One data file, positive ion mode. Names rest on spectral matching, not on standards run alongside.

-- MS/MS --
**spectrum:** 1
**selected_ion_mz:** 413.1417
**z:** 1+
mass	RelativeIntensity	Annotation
110.0703	3
120.0320	2
120.0630	4
122.0694	2
125.0629	2
129.0978	3
135.0280	2
136.0248	2
136.0614	100	C5H6N5+
137.0605	7
140.0206	2
147.0430	5
162.0413	58	C6H4N5O+
163.0402	6
184.0724	12
190.0656	3
191.0553	3
215.1349	3
231.0753	2
239.0236	2
268.0936	3
281.0967	9	C9H17N2O8+ (C6H4N4 lost)
Interpretation: [M+H]+ of C15H20N6O8. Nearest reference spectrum N6-Threonylcarbamoyladenosine, CC(O)C(NC(=O)Nc1ncnc2c1ncn2C1OC(CO)C(O)C1O)C(=O)O; the fit is partial, so an isomer is as likely. (Nucleosides, nucleotides, and analogues > Purine nucleosides). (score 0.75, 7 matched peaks). Observed at 173 s.

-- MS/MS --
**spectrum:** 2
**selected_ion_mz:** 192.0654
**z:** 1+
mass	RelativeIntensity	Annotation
91.0537	9	C7H7+ (C3H3NO3 lost)
101.0390	4
103.0533	2
104.0504	17
105.0703	3
107.0467	2
117.0558	6
118.0647	5	C8H8N+ (C2H2O3 lost)
119.0500	4
128.0495	100	C9H6N+ (CH2O2 + H2O lost)
129.0535	17
132.0448	28	C8H6NO+ (C2H4O2 lost)
133.0447	7
133.1012	3
146.0613	58
147.0605	3
Interpretation: Ion formula C10H10NO3+; adduct and structure open. Another ion of the same compound would help confirm this. Observed at 190 s.

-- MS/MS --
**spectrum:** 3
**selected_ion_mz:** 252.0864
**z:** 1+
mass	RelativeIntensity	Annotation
89.0391	46	C7H5+ (C5H9NO5 lost)
91.0515	9
97.0299	6
103.0518	6
105.0348	6
106.0419	9
107.0498	8	C7H7O+ (C5H7NO4 lost)
115.0586	9
117.0324	99	C8H5O+ (C4H9NO4 lost)
120.0805	12	C8H10N+ (C4H4O5 lost)
132.0845	7
134.0361	30	C8H6O2+•
141.0661	8
145.0285	100	C9H5O2+ (C3H9NO3 lost)
146.0327	10
149.0572	24
151.0868	10
161.1011	10
177.0533	7	C10H9O3+ (C2H5NO2 lost)
207.0913	31
208.0956	9
234.1011	7
Interpretation: Ion C12H14NO5+, likely [M+H]+ of C12H13NO5; structure open. Likely class: Cinnamic acids and derivatives. Observed at 193 s.
Ranked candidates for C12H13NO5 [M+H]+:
  N-feruloylglycine, COc1cc(C=CC(=O)NCC(=O)O)ccc1O (39%)
  none of these (61%)

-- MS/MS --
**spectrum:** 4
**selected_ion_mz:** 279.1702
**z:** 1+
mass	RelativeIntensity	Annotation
93.0685	8
103.0528	45
104.0582	12
105.0724	6
119.0345	5
119.0511	9
120.0805	100	C8H10N+ (C7H13NO3 lost)
121.0919	5
122.0746	5
124.0642	5
132.0617	6
136.0647	6
147.0417	7
158.0879	5
172.0835	9
175.0740	7	C11H11O2+ (C4H12N2O lost)
177.0609	7
197.0491	5
215.1073	5
224.0122	5
245.9861	5
275.1802	5
Interpretation: Ion C15H23N2O3+, likely [M+H]+ of C15H22N2O3; structure open. Likely class: Carboxylic acids and derivatives. Observed at 194 s.

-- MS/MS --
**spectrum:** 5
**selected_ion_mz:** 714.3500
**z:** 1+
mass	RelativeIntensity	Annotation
130.0883	7
156.0776	8	C3H11FN3O3+
181.0487	6	C9H9O4+
187.1056	8
190.0520	11	C8H5FN5+
207.0640	6
213.1243	7	C7H18FN2O4+
214.1237	7	C11H17FNO2+
219.0734	6
227.1845	7
245.0431	7
245.0820	8
257.1365	8	C6H18FN6O4+
266.1803	6
268.0829	6
270.1244	7
319.1700	5
327.1402	6	C12H19N6O5+
346.1315	7
457.2603	7
493.2796	100
494.2862	35
Interpretation: Level 4: C37H44FN9O5 | [M+H]+. Observed at 209 s.

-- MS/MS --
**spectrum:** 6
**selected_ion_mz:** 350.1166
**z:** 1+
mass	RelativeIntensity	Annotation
87.0262	3
114.0377	94	C5H8NS+
115.0405	6
116.0322	4
142.0313	7	C6H8NOS+
146.0575	3
160.0426	100	C6H10NO2S+ (C10H10N2O2 lost)
161.0453	11
162.0400	5
191.0824	10
Interpretation: Ion C16H20N3O4S+, likely [M+H]+ of C16H19N3O4S; structure open. Observed at 217 s.
Ranked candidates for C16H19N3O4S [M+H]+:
  Ampicillin, CC1(C)SC2C(NC(=O)C(N)c3ccccc3)C(=O)N2C1C(=O)O (30%)
  CC1(C)SC(C2NC(=O)C(c3ccccc3)NC2=O)NC1C(=O)O (13%)
  none of these (57%)

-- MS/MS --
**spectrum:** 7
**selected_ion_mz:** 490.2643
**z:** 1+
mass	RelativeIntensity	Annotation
91.0534	12	C7H7+
108.0456	20
120.0810	30	C8H10N+
124.0383	9	C6H6NO2+
138.0532	22	C5H6N4O+•
145.0282	12	C9H5O2+
146.0610	76
147.0425	100	C7H5N3O+•
148.0482	18
166.0482	34	C6H6N4O2+•
174.0488	11
177.0537	82	C10H9O3+
178.0638	14	C13H8N+
183.1488	12	C10H19N2O+
197.0805	16	C10H13O4+
211.1426	12	C9H17N5O+•
217.1337	42	C13H17N2O+
245.1278	22	C14H17N2O2+
248.1253	11
257.0094	12
280.1298	17
377.1839	20
Interpretation: Ion C24H36N5O6+, likely [M+H]+ of C24H35N5O6; structure open. Observed at 234 s.

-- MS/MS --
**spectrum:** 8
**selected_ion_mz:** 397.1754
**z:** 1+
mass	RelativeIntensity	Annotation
85.0284	10	C4H5O2+
91.0507	11	C2H7N2O2+
110.0726	13
120.0791	15
121.1056	12
128.0598	12
135.0443	24	C8H7O2+
145.0287	11	C9H5O2+
145.0674	10
147.0442	100	C9H7O2+
150.0899	8
157.1041	10
163.0388	33	C9H7O3+
171.0793	9	C12H11O+
177.0579	10
182.1135	11
183.1199	8
196.0856	8
215.0999	9
218.1127	20
232.1321	15	C14H18NO2+ (C8H7NO3 lost)
235.1396	12
Interpretation: Ion C22H25N2O5+, likely [M+H]+ of C22H24N2O5; structure open. Observed at 245 s.
Ranked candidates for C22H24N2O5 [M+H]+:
  O=C(C=Cc1ccc(O)cc1)NCCCCNC(=O)C=Cc1ccc(O)c(O)c1 (39%)
  none of these (61%)

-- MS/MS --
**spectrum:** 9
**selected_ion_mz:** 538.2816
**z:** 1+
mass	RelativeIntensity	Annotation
133.0993	5
147.9637	6
148.0031	100
149.0032	4	C6H6NaOS+
150.0025	4	C3H4NO6+
162.0584	4	C6H12NO2S+
177.0517	5	C8H10NaO3+
215.1298	4
228.0530	5	C6H14NO6S+
302.1390	4	C12H25NNaO4S+
319.2355	4
341.2465	4
355.2669	4	C21H39O2S+ (C5H6NNaO5 lost)
395.2520	15
396.2476	4
413.2638	9	C24H38NaO4+ (C2H7NO3S lost)
484.2486	7
502.2591	23
504.2569	5
518.2173	5
520.2689	13	C26H43NNaO6S+ (H2O lost)
536.2262	5
Interpretation: Ion C26H45NNaO7S+, likely [M+Na]+ of C26H45NO7S; structure open. Likely class: Steroids and steroid derivatives. Observed at 255 s.
Ranked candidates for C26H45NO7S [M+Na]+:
  CC(CCC(=O)NCCS(=O)(=O)O)C1CCC2C3C(O)CC4CC(O)CCC4(C)C3(O)CCC12C (6%)
  CC(CCC(=O)NCCS(=O)(=O)O)C1CCC2(O)C3C(O)CC4CC(O)CCC4(C)C3CCC12C (4%)
  CC(CCC(=O)NCCS(=O)(=O)O)C1CCC2C3C(O)CC4CC(O)CCC4(C)C3C(O)CC12C (4%)
  taurohyocholic acid, CC(CCC(=O)NCCS(=O)(=O)O)C1CCC2C3C(O)C(O)C4CC(O)CCC4(C)C3CCC12C (4%)
  none of these (82%)

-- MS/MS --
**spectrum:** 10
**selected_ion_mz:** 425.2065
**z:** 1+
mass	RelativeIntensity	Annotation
103.1242	6
117.0347	11
130.0726	5
131.0924	7
135.1167	5	C10H15+
144.1011	5	C7H14NO2+
145.0284	39	C9H5O2+
147.0465	30
148.0453	8
149.0640	5
157.0988	5
165.0912	5	C10H13O2+
166.0915	5
167.1101	5
177.0541	100	C10H9O3+
178.0650	9	C13H8N+
215.1856	5
249.1575	8
250.1626	7
255.0842	6
321.2255	5
411.2047	5
Interpretation: Ion C24H29N2O5+, likely [M+H]+ of C24H28N2O5; structure open. Observed at 270 s.

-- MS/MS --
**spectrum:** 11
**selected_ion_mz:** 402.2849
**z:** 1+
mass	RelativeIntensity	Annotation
79.0535	13	C6H7+
81.0689	21	C6H9+
85.0274	29	C4H5O2+
93.0703	33	C7H9+
95.0846	100	C7H11+
97.0644	12	C6H9O+
107.0863	25	C8H11+
109.1004	16	C8H13+
119.0861	10	C9H11+
121.1014	58	C9H13+
123.0795	15	C8H11O+
135.1176	11	C10H15+
137.1322	49	C10H17+
144.1002	44
145.1048	14
155.1412	46
163.1480	38	C12H19+
175.1421	9
181.1546	24
199.1671	11
366.3025	16
402.2845	26	C21H40NO6+ (precursor)
Interpretation: Ion formula C21H40NO6+; adduct and structure open. Observed at 300 s.

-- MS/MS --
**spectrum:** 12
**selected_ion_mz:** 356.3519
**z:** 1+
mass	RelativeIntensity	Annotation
83.0870	1
95.0853	1
121.1015	1
161.1088	1
165.0627	1
171.1142	1
184.2057	12	C12H26N+ (C10H20O2 lost)
185.2109	2
198.1841	3	C12H24NO+ (C10H22O lost)
199.1911	1
200.2005	31	C12H26NO+ (C10H20O lost)
201.0904	1
201.2043	4
202.2162	25	C12H28NO+ (C10H18O lost)
203.2250	2
281.0832	1
356.3518	100	C22H46NO2+ (precursor)
Interpretation: Ion formula C22H46NO2+; adduct and structure open. Observed at 302 s.

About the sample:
Organism: Mus musculus
Acquired on: maXis
Preparation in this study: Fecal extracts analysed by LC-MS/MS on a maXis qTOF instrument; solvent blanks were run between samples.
Study design: Mouse fecal samples were collected longitudinally before and after antibiotic treatment, with mice gavaged with different bile acids. The design follows each mouse over time: pre-antibiotic, during treatment, and recovery.
Treatment: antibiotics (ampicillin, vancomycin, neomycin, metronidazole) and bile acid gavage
Time: 24 hours
Material: feces
Method: maXis qTOF, LC-MS/MS
Dataset: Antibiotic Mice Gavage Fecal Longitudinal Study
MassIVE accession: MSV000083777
